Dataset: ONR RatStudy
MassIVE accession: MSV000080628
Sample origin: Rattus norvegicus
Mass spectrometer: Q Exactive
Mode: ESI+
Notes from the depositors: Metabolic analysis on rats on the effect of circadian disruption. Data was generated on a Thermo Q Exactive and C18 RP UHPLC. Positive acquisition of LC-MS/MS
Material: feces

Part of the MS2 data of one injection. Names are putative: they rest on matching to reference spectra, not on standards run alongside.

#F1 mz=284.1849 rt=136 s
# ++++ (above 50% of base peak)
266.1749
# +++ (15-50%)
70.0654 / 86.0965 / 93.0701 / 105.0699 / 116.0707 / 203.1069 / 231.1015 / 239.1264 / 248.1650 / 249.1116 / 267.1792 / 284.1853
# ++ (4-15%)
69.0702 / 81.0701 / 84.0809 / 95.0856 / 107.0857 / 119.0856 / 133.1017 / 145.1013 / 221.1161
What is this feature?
Main product ions: 266.1749 C15H24NO3+, 248.1650 C15H22NO2+, 203.1069 C13H15O2+, 116.0707 C5H10NO2+, 86.0965 C5H12N+, 70.0654 C4H8N+. Ion formula C15H26NO4+; adduct and structure open.

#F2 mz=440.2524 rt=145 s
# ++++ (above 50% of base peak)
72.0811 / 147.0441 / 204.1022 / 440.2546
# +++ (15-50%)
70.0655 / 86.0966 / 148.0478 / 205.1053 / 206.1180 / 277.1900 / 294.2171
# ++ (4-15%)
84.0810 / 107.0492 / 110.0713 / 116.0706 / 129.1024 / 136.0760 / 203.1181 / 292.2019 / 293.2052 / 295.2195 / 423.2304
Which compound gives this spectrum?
Main product ions: 204.1022 C12H14NO2+, 147.0441 C9H7O2+. Ion C25H34N3O4+, likely [M+H]+ of C25H33N3O4; structure open.
Ranked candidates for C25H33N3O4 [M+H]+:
O=C(C=Cc1ccc(O)cc1)NCCCCNCCCNC(=O)CCc1ccc(O)cc1 (in silico), p=0.14
none of these, p=0.86

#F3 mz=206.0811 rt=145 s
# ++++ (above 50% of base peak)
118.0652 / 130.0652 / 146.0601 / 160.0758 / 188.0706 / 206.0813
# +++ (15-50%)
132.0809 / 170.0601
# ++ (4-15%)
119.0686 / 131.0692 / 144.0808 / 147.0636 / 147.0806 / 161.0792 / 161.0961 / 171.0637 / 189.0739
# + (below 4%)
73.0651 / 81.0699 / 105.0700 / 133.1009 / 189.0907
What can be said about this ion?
Assigned ions: 188.0706 C11H10NO2+, 160.0758 C10H10NO+, 130.0652 C9H8N+, 118.0652 C8H8N+. [M+H]+, C11H11NO3, O=C(O)C(O)Cc1c[nH]c2ccccc12, Indolelactic acid [level 2]. Belongs to Organoheterocyclic compounds / Indoles and derivatives.

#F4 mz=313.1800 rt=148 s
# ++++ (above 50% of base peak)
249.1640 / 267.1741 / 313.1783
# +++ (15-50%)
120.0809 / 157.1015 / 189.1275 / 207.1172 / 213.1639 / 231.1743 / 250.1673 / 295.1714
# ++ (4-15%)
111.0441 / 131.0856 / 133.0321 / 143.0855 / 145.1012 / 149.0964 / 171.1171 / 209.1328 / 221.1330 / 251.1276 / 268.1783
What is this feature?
Peaks explained: 295.1714 C20H23O2+, 267.1741 C19H23O+, 249.1640 C19H21+, 231.1743 C16H23O+, 213.1639 C16H21+, 189.1275 C13H17O+. Formula only (level 4): ion C20H25O3+; adduct uncertain.

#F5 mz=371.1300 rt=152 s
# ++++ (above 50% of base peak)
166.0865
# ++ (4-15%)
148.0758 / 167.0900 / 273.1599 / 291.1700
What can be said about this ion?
No confident match or formula.

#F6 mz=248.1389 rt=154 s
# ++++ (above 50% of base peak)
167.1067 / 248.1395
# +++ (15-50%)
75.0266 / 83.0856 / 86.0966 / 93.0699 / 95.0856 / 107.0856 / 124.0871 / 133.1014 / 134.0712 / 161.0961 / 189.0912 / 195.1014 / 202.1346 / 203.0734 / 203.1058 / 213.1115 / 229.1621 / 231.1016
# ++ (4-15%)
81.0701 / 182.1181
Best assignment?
Ion C13H18N3O2+, likely [M+H]+ of C13H17N3O2; structure open. Likely class: Carboxylic acids and derivatives.
Ranked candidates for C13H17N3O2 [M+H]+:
2-(1H-benzimidazol-2-ylamino)-3-methylpentanoic acid, CCC(C)C(Nc1nc2ccccc2[nH]1)C(=O)O, p=0.15
2-(1H-benzimidazol-2-ylamino)-4-methylpentanoic acid, CC(C)CC(Nc1nc2ccccc2[nH]1)C(=O)O, p=0.09
none of these, p=0.76

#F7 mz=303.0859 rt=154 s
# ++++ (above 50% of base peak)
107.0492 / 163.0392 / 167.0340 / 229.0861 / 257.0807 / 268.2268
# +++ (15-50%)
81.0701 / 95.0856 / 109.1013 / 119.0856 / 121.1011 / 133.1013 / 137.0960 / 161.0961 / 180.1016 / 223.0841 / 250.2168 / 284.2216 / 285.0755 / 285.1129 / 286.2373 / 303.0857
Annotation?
Main product ions: 257.0807 C15H13O4+, 167.0340 C8H7O4+. Ion formula C16H15O6+; adduct and structure open.

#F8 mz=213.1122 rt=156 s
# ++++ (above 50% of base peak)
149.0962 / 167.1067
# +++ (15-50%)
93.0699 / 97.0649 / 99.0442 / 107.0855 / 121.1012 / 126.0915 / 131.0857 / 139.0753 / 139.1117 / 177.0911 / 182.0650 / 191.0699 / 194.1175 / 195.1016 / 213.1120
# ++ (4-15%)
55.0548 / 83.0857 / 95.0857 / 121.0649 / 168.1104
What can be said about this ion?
Ion formula C11H17O4+; adduct and structure open.

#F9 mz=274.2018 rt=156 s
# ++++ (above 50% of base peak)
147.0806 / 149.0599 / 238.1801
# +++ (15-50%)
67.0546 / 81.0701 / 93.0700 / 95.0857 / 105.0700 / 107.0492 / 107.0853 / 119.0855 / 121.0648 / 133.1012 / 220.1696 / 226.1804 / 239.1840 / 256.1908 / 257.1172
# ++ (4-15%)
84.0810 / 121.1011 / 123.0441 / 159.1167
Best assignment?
Ion C14H28NO4+, likely [M+H]+ of C14H27NO4; structure open.

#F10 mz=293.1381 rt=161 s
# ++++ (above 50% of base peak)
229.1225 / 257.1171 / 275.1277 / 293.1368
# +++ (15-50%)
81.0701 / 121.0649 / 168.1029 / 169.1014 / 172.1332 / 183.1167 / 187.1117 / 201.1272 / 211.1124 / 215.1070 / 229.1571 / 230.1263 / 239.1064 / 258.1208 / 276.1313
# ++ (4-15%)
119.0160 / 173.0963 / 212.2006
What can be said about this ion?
Formula C16H20O5 ([M+H]+), rings plus double bonds: 7. No structure assigned.

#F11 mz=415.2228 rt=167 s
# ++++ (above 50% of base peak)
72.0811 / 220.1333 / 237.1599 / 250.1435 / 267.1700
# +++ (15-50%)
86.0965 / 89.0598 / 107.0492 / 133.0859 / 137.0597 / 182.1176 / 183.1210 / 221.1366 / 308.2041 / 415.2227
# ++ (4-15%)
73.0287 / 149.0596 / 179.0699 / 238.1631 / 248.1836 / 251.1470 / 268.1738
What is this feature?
Fragments: 250.1435 C14H20NO3+, 237.1599 C13H21N2O2+, 220.1333 C13H18NO2+, 72.0811 C4H10N+. Ion C23H31N2O5+, likely [M+H]+ of C23H30N2O5; structure open. Likely class: Phenols.
Ranked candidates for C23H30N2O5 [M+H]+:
COc1cc(CCC(=O)NCCCCNC(=O)CCc2ccc(O)cc2)ccc1O (in silico), p=0.21
none of these, p=0.79

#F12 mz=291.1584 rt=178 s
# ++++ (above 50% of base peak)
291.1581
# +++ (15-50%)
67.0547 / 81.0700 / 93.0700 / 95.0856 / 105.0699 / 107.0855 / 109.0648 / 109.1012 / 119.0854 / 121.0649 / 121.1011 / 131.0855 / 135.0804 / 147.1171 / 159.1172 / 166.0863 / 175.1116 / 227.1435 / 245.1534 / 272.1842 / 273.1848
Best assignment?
Ion formula C17H23O4+; adduct and structure open.

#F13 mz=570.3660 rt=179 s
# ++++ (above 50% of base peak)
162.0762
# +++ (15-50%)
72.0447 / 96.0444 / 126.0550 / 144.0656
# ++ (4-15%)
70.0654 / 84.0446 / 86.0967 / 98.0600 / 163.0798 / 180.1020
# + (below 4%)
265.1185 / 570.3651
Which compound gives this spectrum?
Ion formula C30H52NO9+; adduct and structure open. Likely class: Steroids and steroid derivatives.

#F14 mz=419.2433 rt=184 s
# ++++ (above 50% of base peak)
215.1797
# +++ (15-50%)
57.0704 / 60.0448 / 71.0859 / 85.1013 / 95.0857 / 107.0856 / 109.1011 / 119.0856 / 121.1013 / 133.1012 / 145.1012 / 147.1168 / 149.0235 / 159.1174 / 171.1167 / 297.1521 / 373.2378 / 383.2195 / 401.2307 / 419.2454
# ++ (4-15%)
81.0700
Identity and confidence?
Peaks explained: 401.2307 C24H33O5+, 215.1797 C16H23+, 149.0235 C8H5O3+, 71.0859 C5H11+. Ion formula C24H35O6+; adduct and structure open.

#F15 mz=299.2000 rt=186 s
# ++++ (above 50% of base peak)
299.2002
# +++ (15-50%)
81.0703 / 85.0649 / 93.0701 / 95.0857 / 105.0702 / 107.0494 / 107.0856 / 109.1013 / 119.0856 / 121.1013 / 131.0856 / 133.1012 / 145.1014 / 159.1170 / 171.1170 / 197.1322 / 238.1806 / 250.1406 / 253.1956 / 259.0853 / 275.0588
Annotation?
Main product ions: 253.1956 C19H25+, 145.1014 C11H13+, 95.0857 C7H11+. Ion formula C20H27O2+; adduct and structure open.
Ranked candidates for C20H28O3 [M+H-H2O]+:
CC(C)(O)c1ccc2c(c1)CCC1C(C)(C(=O)O)CCCC21C, p=0.20
none of these, p=0.80

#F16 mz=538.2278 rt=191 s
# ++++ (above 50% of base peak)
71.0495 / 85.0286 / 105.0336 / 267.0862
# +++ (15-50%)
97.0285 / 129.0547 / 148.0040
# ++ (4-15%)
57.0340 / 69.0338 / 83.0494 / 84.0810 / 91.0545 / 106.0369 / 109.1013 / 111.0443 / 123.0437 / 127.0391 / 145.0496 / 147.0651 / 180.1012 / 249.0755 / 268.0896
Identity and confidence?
Ion formula C26H36NO11+; adduct and structure open.

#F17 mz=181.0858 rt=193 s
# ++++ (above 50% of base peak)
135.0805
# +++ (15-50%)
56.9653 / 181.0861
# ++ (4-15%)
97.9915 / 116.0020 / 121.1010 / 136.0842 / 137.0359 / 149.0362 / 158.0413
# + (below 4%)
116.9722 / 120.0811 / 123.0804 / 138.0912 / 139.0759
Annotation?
Ion C10H13O3+, likely [M+H]+ of C10H12O3; structure open.

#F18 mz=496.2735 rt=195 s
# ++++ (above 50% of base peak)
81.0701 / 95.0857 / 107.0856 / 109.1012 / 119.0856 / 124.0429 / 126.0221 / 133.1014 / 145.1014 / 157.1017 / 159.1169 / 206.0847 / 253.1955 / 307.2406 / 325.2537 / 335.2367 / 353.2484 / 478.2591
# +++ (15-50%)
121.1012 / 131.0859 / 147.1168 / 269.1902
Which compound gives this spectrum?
Ion C26H42NO6S+, likely [M+H]+ of C26H41NO6S; structure open. Likely class: Steroids and steroid derivatives.
Ranked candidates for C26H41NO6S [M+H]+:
CC(=CCC(=O)NCCS(=O)(=O)O)C1CCC2C3C(=O)CC4CC(O)CCC4(C)C3CCC12C (in silico), p=0.09
CC(CCC(=O)NCCS(=O)(=O)O)C1CCC2C3CCC4CC(O)CCC4(C)C3=CC(=O)C12C (in silico), p=0.06
none of these, p=0.85

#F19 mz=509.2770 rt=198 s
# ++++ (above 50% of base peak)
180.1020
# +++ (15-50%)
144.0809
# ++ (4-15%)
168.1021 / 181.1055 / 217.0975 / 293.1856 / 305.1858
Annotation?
No annotation.

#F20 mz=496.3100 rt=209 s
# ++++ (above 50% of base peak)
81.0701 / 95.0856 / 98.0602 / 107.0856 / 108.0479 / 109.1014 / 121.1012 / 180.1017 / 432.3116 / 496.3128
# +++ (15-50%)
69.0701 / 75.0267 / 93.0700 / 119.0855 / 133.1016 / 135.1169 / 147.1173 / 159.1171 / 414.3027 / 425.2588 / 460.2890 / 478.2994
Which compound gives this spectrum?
Main product ions: 432.3116 C26H42NO4+, 180.1017 C10H14NO2+, 109.1014 C8H13+, 107.0856 C8H11+, 98.0602 C5H8NO+, 95.0856 C7H11+. Ion formula C27H46NO5S+; adduct and structure open. Likely class: Steroids and steroid derivatives.

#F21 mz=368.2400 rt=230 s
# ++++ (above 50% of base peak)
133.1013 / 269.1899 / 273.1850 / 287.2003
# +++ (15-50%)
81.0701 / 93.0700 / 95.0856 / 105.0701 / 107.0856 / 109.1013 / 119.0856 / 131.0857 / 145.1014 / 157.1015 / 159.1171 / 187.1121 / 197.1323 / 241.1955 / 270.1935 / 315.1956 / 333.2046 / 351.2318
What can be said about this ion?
Assigned ions: 315.1956 C20H27O3+, 287.2003 C19H27O2+, 273.1850 C18H25O2+, 269.1899 C19H25O+, 145.1014 C11H13+, 133.1013 C10H13+. Ion C20H34NO5+, likely [M+NH4]+ of C20H30O5; structure open.

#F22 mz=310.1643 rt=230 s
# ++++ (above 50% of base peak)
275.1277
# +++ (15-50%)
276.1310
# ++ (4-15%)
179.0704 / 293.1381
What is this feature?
Assigned ions: 293.1381 C16H21O5+, 275.1277 C16H19O4+, 179.0704 C10H11O3+. Ion formula probably C16H24NO5+.

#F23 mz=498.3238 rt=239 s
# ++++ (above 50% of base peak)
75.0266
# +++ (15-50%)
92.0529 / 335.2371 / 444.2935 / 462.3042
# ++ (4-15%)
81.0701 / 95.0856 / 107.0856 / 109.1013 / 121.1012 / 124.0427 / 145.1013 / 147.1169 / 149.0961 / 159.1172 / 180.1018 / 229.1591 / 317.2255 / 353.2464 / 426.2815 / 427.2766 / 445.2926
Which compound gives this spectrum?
Ion C27H48NO5S+, likely [M+H]+ of C27H47NO5S; structure open. Likely class: Steroids and steroid derivatives.
Ranked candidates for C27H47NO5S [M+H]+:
CSCCNC(=O)CCC(C)C1CCC2C3C(O)C(O)C4CC(O)CCC4(C)C3CC(O)C12C (in silico), p=0.14
CSCCNC(=O)CCC(C)C1CCC2C3C(O)CC4(O)CC(O)CCC4(C)C3CC(O)C12C (in silico), p=0.03
none of these, p=0.83

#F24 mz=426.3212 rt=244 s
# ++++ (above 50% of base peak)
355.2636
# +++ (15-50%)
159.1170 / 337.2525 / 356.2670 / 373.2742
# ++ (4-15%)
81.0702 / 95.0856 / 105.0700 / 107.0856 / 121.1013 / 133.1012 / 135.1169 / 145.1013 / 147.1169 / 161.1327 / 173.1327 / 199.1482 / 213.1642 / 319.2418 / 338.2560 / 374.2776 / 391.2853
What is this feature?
Ion formula C24H44NO5+; adduct and structure open. Likely class: Steroids and steroid derivatives.

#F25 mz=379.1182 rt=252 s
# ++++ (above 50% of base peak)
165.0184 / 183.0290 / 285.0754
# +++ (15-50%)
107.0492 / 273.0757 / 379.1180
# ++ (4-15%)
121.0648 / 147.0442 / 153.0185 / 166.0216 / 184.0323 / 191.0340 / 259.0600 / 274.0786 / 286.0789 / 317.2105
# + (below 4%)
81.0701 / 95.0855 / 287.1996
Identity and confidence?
Fragments: 183.0290 C8H7O5+, 165.0184 C8H5O4+. Ion C22H19O6+, likely [M+H]+ of C22H18O6; structure open. Likely class: Diarylheptanoids.
Ranked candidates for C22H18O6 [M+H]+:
Phelligrin A, O=C1CC(c2ccc(O)cc2)Oc2cc(O)c(Cc3ccccc3O)c(O)c21, p=0.13
O=C1CC(c2ccc(O)cc2)Oc2c(Cc3ccccc3O)c(O)cc(O)c21 (in silico), p=0.04
none of these, p=0.83
